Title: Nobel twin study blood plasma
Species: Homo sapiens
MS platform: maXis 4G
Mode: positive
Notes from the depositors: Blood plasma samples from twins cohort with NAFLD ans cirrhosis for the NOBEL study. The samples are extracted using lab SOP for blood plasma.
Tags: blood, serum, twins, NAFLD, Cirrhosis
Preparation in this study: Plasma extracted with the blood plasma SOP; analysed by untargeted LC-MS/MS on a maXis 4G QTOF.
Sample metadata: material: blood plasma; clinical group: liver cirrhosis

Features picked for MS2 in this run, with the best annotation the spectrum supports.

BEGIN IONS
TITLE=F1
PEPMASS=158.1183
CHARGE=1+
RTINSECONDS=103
83.0500 4
95.0865 4 C7H11+ (loss of CH5NO2)
96.8729 4
111.0817 10 C7H11O+ (loss of CH5NO)
112.1131 100 C7H14N+ (loss of CH2O2)
112.9539 4
113.1129 4
114.9535 3
116.0752 6
116.9758 6
117.9347 9
125.0059 4
128.9498 4
133.9785 5
139.0759 4
140.1059 10
148.0076 6
149.0471 5
155.9745 3
158.1174 84 C8H16NO2+ (precursor)
END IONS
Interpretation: Composition C8H16NO2+; not identified further.

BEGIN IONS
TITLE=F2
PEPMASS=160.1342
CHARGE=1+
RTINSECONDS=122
97.0278 3
113.9636 5
114.0924 5 C6H12NO+ (loss of C2H6O)
114.1281 100 C7H16N+ (loss of CH2O2)
141.9572 3
160.1343 48 C8H18NO2+ (precursor)
END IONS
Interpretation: Composition C8H18NO2+; not identified further. Likely class: Carboxylic acids and derivatives.

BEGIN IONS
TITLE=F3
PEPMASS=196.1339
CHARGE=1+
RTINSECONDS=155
85.1002 4
95.0860 4 C7H11+
107.0872 4
109.0638 10
109.1021 12 C8H13+ (loss of C3H5NO2)
116.0414 6
132.9581 4
136.1126 15 C9H14N+ (loss of C2H4O2)
136.9368 6
137.0956 64 C9H13O+ (loss of C2H5NO)
147.9827 4
150.0880 5
151.0767 4 C9H11O2+ (loss of C2H7N)
152.0634 4
153.1260 4
154.1223 100 C9H16NO+ (loss of C2H2O)
154.9707 4
155.1330 7
158.9894 4
161.1320 5
167.0075 4
167.0382 4
172.9774 4
178.1218 4
179.0749 4
179.1235 6
190.9628 5
196.1335 60 C11H18NO2+ (precursor)
END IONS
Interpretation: Composition C11H18NO2+; not identified further.

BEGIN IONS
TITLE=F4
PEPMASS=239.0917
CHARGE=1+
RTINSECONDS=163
81.0700 7 C6H9+
101.0280 8
105.0369 7
123.0457 6
136.9308 6
137.1163 5
138.9635 7
139.9664 6
141.1245 6
165.0101 7
165.0531 12
173.0839 7
174.0492 10
178.1095 6
179.0703 64 C10H11O3+ (loss of C2H4O2)
180.0891 8
193.0121 6
193.0854 56 C11H13O3+ (loss of CH2O2)
194.0880 8
197.9932 5
199.0627 6
215.0516 6
216.0404 5
217.0121 5
221.0709 16
223.1653 8
228.1107 11
239.0927 100 C12H15O5+ (precursor)
END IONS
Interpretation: Composition C12H15O5+; not identified further.

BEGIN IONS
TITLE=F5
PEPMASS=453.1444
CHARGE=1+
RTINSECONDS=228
153.0700 5 C12H9+
178.0773 10
180.0821 16 C13H10N+
190.0661 15 C14H8N+
191.0725 5
192.0702 7
205.0766 4 C14H9N2+
206.0831 12
207.0927 100 C14H11N2+
208.0959 14
219.0537 8 C8H12ClN2O3+
235.0986 29 C14H11N4+
236.1027 6
435.1375 4
453.1458 37 C22H22ClN6O3+ (precursor)
END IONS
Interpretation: Likely formula C22H21ClN6O3 ([M+H]+, ion C22H22ClN6O3+).
Candidates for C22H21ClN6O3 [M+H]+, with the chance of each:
  CC(O)CCc1nc(Cl)c(C(=O)O)n1Cc1ccc(-c2ccccc2-c2nn[nH]n2)cc1 (in silico): 9%
  CCCC(O)c1nc(Cl)c(C(=O)O)n1Cc1ccc(-c2ccccc2-c2nn[nH]n2)cc1 (in silico): 3%
  other: 88%

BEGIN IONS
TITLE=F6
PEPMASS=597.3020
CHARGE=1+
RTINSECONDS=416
81.0705 5 C6H9+
121.1012 4
123.1173 3
155.0106 8 C3H8O5P+
263.2369 5 C18H31O+
317.0645 8 C9H18O10P+
337.2751 100 C21H37O3+
338.2777 24
417.2477 3
561.2829 10 C27H46O10P+ (loss of 2 H2O)
579.2961 12 C27H48O11P+ (loss of H2O)
END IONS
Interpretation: [M+H]+ of LPI 18:2, C27H49O12P.

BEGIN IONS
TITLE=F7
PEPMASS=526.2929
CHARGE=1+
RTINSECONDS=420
81.0697 4 C6H9+
107.0849 3 C8H11+
109.1032 3
117.0715 3
119.0852 3 C9H11+
120.9660 4
121.1027 3
131.0860 4 C10H11+
133.1060 3
157.1029 3
171.1178 3 C13H15+
173.0221 7 C3H10O6P+
184.0730 3
185.1310 4
311.2392 6 C22H31O+
354.2793 5
355.2846 3 C21H39O4+
385.2752 61 C25H37O3+
386.2806 24
463.2234 4 C25H36O6P+ (loss of C2H9NO)
465.2369 3
481.2336 17 C25H38O7P+ (loss of C2H7N)
482.2396 5
508.2827 33 C27H43NO6P+ (loss of H2O)
509.2840 13
523.3579 4
524.2742 35
526.2942 100 C27H45NO7P+ (precursor)
END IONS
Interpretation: Level 3: LPE 22:6 | C27H44NO7P | [M+H]+. The chain is known only by its carbons and double bonds.

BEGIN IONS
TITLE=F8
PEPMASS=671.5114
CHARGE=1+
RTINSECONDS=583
86.0959 7 C5H12N+
125.0000 5 C2H6O4P+
147.1206 7
184.0739 100 C5H15NO4P+
185.0799 12
200.1053 6 C6H19NO4P+
207.0312 5
209.0825 6
215.1400 5 C10H19N2O3+
221.1147 6
222.0172 6 C6H9NO6P+
224.1008 6
229.1503 5
264.9114 9
305.2624 7
338.9771 6
359.0369 6
369.2049 7
379.0179 6
407.0046 6
464.1684 7
476.2203 6
495.1474 6
570.0217 6
579.3652 6
599.4319 6
653.5012 5 C37H70N2O5P+ (loss of H2O)
668.1556 7
END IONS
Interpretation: Level 3: SM 32:3;O2 | C37H71N2O6P | [M+H]+. Sum composition; the individual chains are not resolved.

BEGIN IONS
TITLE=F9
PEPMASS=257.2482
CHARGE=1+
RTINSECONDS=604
75.0466 1
81.0647 2
83.0855 7 C6H11+
85.1010 17 C6H13+
89.0609 12
95.0849 4 C7H11+
97.1005 3 C7H13+
99.1174 3 C7H15+
103.0753 10 C5H11O2+
115.0740 1
116.0767 1
117.0902 5
121.0994 2
125.0975 5
127.1540 1
131.1029 1
135.1183 4
136.1184 2
149.1125 2
159.1400 4
163.1421 2
173.1494 2
175.9826 1
176.9144 2
187.1753 3
219.2065 1
237.2200 4
257.2491 100 C16H33O2+ (precursor)
END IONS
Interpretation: Composition C16H33O2+; not identified further. Likely class: Fatty Acyls. May be an in-source fragment.

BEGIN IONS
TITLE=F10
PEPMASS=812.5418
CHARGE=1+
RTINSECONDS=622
86.0971 6 C5H12N+
125.0012 9 C2H6O4P+
184.0744 100
185.0782 7
186.0773 3
457.3300 5
486.3651 3
629.4743 15
630.4853 17
631.4882 3
753.4562 10
754.4644 4 C38H70NNaO10P+ (loss of C4H10)
778.5396 4
779.5352 3
796.5519 9
810.5336 5
812.5410 31
END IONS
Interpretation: Composition C42H80NNaO10P+; not identified further. This ion alone may not settle the call.

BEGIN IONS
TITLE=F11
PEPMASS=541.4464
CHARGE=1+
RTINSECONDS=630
81.0684 29
95.0847 20
107.0864 30 C8H11+
109.1013 34 C8H13+
111.0439 61 C6H7O2+
123.1172 28 C9H15+
129.0546 47 C6H9O3+
179.1460 27
189.1649 46 C14H21+
199.1731 27
207.1755 100 C14H23O+
208.1804 32
225.1912 40
279.2326 22 C18H31O2+
281.2484 67 C18H33O2+
299.2589 66 C18H35O3+
345.2816 38
363.2938 36
393.3713 33
485.4039 20
505.4275 88 C32H57O4+ (loss of 2 H2O)
506.4350 23 C32H58O4+•
521.4208 30
523.4388 100 C32H59O5+ (loss of H2O)
524.4384 27
525.4440 31
539.2946 22
539.3719 54
END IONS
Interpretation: Best ion formula, uncertain: C32H61O6+.

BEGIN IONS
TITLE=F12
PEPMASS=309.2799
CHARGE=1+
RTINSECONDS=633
81.0713 27
83.0862 22 C6H11+
97.1005 100 C7H13+
99.0858 12
109.1039 10
111.1169 30 C8H15+
119.0872 18
157.1219 8 C9H17O2+
175.1548 11
177.1588 8
179.1430 17 C12H19O+
185.1813 9
188.8857 10
189.1225 11
189.1683 19
191.1856 9
193.1591 14 C13H21O+
195.1714 11
207.1711 9
217.1994 10
225.1852 9 C14H25O2+ (loss of C6H12)
249.2675 10
250.1045 9
273.2592 21 C20H33+ (loss of 2 H2O)
291.2695 59 C20H35O+ (loss of H2O)
292.2720 11
307.2692 9
309.2826 14 C20H37O2+ (precursor)
END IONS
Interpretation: Composition C20H37O2+; not identified further.

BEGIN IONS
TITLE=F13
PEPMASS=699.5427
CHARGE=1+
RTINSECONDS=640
124.9988 4
184.0747 100 C5H15NO4P+
185.0751 10
445.1174 5
699.5444 17 C39H76N2O6P+ (precursor)
END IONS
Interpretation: sphingomyelin; SM 34:3;O2; C39H75N2O6P; [M+H]+.

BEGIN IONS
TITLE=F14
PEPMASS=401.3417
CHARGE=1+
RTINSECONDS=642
95.0848 2 C7H11+
97.0656 9 C6H9O+
107.0851 2 C8H11+
109.1010 3 C8H13+
119.0834 2
123.0807 4 C8H11O+
123.1190 2
125.0593 2 C7H9O2+
133.1002 3
135.1176 2 C10H15+
147.1183 1
149.0958 3 C10H13O+
159.1175 2 C12H15+
171.1154 3
175.1518 1
176.1177 2
177.1273 6 C12H17O+
199.1570 2
207.2156 2
215.1430 2 C15H19O+
253.1963 2
271.2031 4
283.2451 2
383.3308 21 C27H43O+ (loss of H2O)
384.3375 9 C27H44O+•
385.3388 2
399.2472 2
401.3426 100 C27H45O2+ (precursor)
END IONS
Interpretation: Composition C27H45O2+; not identified further. Likely class: Steroids and steroid derivatives.

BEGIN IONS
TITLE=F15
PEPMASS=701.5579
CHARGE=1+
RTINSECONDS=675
125.0002 6 C2H6O4P+
184.0743 100 C5H15NO4P+
185.0764 6
701.5593 24 C39H78N2O6P+ (precursor)
END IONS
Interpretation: Likely formula C39H77N2O6P ([M+H]+, ion C39H78N2O6P+). Likely class: Sphingolipids.

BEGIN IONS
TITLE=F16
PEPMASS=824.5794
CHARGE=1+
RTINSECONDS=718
125.0006 9 C2H6O4P+
184.0747 100 C5H15NO4P+
806.5659 11
807.5759 5
808.5892 15
809.5988 6
824.5818 5 C46H83NO9P+ (precursor)
END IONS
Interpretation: Likely formula C46H82NO9P ([M+H]+, ion C46H83NO9P+). Likely class: Glycerophospholipids.

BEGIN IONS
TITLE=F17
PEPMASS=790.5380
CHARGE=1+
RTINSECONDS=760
81.0714 5
86.0957 4
95.0851 4
109.1027 4
117.0683 4
124.9992 6 C2H6O4P+
129.0692 3
131.0866 8 C10H11+
184.0741 58 C5H15NO4P+
185.0835 4
542.4975 6 C36H64NO2+
645.4846 8
646.4958 4
649.5209 100 C43H69O4+
650.5253 42
651.5284 10
666.4902 4
725.5546 10
726.5412 3
726.5811 4
786.5109 13
786.6033 7
787.5051 13
788.5172 10
790.5372 45 C45H77NO8P+ (precursor)
END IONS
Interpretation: Composition C45H77NO8P+; not identified further. Likely class: Glycerophospholipids.

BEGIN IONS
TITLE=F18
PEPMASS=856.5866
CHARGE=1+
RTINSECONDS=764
184.0747 100 C5H15NO4P+
185.0765 6
305.9838 5
521.2595 3
542.4891 4
666.4876 6 C38H69NO6P+
725.5670 6 C46H78O4P+
835.6004 6
856.5824 18 C50H83NO8P+ (precursor)
END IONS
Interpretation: Lipid: PC 42:9 (C50H82NO8P, [M+H]+).

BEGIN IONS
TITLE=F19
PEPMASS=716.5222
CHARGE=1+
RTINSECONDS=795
184.0737 3
306.2778 4
575.5058 100 C37H67O4+
576.5087 37
577.5108 9
716.5219 24 C39H75NO8P+ (precursor)
END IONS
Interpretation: Lipid: PE 34:2 (C39H74NO8P, [M+H]+). Sum composition; the individual chains are not resolved.

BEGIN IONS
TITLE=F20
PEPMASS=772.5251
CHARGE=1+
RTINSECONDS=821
83.0880 7
93.0708 11 C7H9+
97.1031 7
124.9982 7
146.9821 12 C2H5NaO4P+
149.1326 7 C11H17+
167.9793 7
182.9798 7
184.0741 100
185.0766 12
279.2684 7 C19H35O+
385.2737 14
390.2812 11 C27H36NO+
627.5402 8
631.5063 7
633.5149 7
635.5506 9
636.5434 14 C41H73NaO3+•
693.9935 13
719.4671 8
729.4848 8 C41H71NaO7P+ (loss of C2H5N)
768.4938 22
768.5541 26
769.4822 34
769.5585 19
770.4925 11
770.5547 10
772.5264 53 C43H76NNaO7P+ (precursor)
END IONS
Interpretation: Composition C43H76NNaO7P+; not identified further. Likely class: Glycerophospholipids. This ion alone may not settle the call.

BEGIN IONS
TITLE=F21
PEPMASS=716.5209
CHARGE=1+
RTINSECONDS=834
85.1018 4
109.1003 5
123.1208 8
150.9924 4
184.0748 5
239.2371 4 C16H31O+
240.2432 4
263.2419 6
306.2936 10
337.2711 4
431.2463 5
483.1687 4
497.2414 3
538.5066 4
575.2547 3
575.5042 100 C37H67O4+
576.5090 43
577.4351 3
577.5175 9 C37H69O4+
696.5443 4
713.3614 5
713.3981 4
713.4545 4
713.9770 4
714.4435 5
714.5557 5
714.9965 4
716.5248 18 C39H75NO8P+ (precursor)
END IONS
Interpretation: Fragments are those of a phosphatidylethanolamine. Mass fits PE 34:2, C39H74NO8P, as [M+H]+.

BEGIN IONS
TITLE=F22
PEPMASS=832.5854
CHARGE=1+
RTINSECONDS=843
86.0985 5
98.0950 4
107.0877 3
125.0007 9 C2H6O4P+
146.9839 15 C4H4O4P+
156.9524 4
184.0734 100 C5H15NO4P+
299.9335 4
350.6630 4
380.1831 3
527.3311 4 C32H48O4P+
595.4692 7 C32H68O7P+
596.4711 4
601.5127 4
639.4761 3
645.4853 6 C36H70O7P+
646.4415 5
646.4883 9
702.3339 3
767.4849 4
769.4865 5
778.5308 11 C48H75O6P+•
808.0024 7
828.5521 9
829.5566 20
830.5518 12
830.6360 14
832.5899 29 C48H83NO8P+ (precursor)
END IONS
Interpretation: [M+H]+ of PC 40:7, C48H82NO8P.

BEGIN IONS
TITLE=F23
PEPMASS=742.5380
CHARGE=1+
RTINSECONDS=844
81.0704 5 C6H9+
82.0745 4
95.0832 6
109.1049 3
135.1162 5
163.1463 5
164.0087 7
177.1544 4
184.8912 4
189.1641 6 C14H21+
219.1642 3
263.2339 4
337.2782 5
399.2130 4
436.2960 3
454.2253 3
521.2769 4
598.4832 4
601.5179 100 C39H69O4+
602.5276 35 C35H73NO4P+
603.5270 14
625.5488 4
704.6101 5
740.5254 4
742.5368 26 C41H77NO8P+ (precursor)
END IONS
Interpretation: Level 3: PE 36:3 | C41H76NO8P | [M+H]+. Sum composition; the individual chains are not resolved.

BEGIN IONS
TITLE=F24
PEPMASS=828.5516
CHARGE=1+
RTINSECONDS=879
86.0972 15 C5H12N+
87.1000 2
124.9991 3
146.9818 32 C2H5NaO4P+
155.0858 2 C12H11+
163.0176 2
183.1229 2
184.0742 40
185.0739 2
239.2359 3
307.0337 2 C12H13NaO6P+
442.2427 2
513.2386 8 C27H39NaO6P+
549.2995 3
550.3096 3
623.4988 9
624.5080 7 C35H72NNaO4P+
625.5312 3
645.4846 46
646.4841 16
647.4973 5
769.4794 11 C43H71NaO8P+ (loss of C3H9N)
770.4866 9 C43H72NaO8P+•
771.4760 2
785.5159 2 C44H75NaO8P+ (loss of C2H5N)
808.5991 3
825.4667 2
828.5513 100 C46H80NNaO8P+ (precursor)
END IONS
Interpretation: Composition C46H80NNaO8P+; not identified further. Likely class: Glycerophospholipids.
